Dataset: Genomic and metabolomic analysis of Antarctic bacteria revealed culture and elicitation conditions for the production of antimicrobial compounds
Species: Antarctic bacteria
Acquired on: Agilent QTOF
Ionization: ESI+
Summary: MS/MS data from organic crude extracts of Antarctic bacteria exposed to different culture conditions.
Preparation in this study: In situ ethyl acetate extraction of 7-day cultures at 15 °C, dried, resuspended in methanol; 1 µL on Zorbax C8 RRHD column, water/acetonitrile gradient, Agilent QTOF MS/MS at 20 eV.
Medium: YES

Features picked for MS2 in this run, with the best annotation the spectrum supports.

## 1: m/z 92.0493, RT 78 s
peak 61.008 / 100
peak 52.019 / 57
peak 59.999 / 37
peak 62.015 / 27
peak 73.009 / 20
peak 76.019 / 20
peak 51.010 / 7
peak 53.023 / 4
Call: Ion C6H6N+, likely [M+H]+ of C6H5N; structure open.
Peak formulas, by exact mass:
  52.019 = C3H2N+ loss of C3H4

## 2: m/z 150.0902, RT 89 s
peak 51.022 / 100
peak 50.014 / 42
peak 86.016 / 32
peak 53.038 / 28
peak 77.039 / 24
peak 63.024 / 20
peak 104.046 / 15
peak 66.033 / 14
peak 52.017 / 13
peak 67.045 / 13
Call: Ion C9H12NO+, likely [M+H]+ of C9H11NO; structure open.
Peak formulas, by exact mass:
  51.022 = C4H3+ loss of C5H9NO
  53.038 = C4H5+ loss of C5H7NO
  63.024 = C5H3+ loss of C4H9NO
  66.033 = C4H4N+ loss of C5H8O
  77.039 = C6H5+ loss of C3H7NO
Structure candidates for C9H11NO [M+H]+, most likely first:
  4-(Dimethylamino)benzaldehyde, CN(C)c1ccc(C=O)cc1 (0.15)
  2-ethyl-3H-1,2-benzoxazole, CCN1Cc2ccccc2O1 (0.04)
  N-[(E)-2-[(Z)-prop-1-enyl]pent-2-en-4-ynyl]formamide, C#CC=C(C=CC)CNC=O (0.04)
  other (0.77)

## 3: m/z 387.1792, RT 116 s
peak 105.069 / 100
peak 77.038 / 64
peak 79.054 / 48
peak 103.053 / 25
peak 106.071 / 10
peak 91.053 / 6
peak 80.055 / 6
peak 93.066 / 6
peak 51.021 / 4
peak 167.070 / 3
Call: Formula C22H26O6 ([M+H]+), rings plus double bonds: 10. No structure assigned.
Peak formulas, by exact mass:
  77.038 = C6H5+
  79.054 = C6H7+
  91.053 = C7H7+
  103.053 = C8H7+
  105.069 = C8H9+

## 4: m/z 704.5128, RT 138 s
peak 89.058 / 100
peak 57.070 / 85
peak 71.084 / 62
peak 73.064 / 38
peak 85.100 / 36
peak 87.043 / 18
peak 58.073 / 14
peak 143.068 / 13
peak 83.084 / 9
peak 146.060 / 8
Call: Ion C34H74NO13+, likely [M+NH4]+ of C34H70O13; structure open. Class: Organooxygen compounds.
Peak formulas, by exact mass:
  57.070 = C4H9+
  71.084 = C5H11+
  73.064 = C4H9O+
  83.084 = C6H11+
  85.100 = C6H13+
  87.043 = C4H7O2+
  89.058 = C4H9O2+
Structure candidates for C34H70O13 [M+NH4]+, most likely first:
  CCCCCCCCCCOCCOCCOCCOCCOCCOCCOCCOCCOCCOCCOCCOCCO (0.45)
  other (0.55)
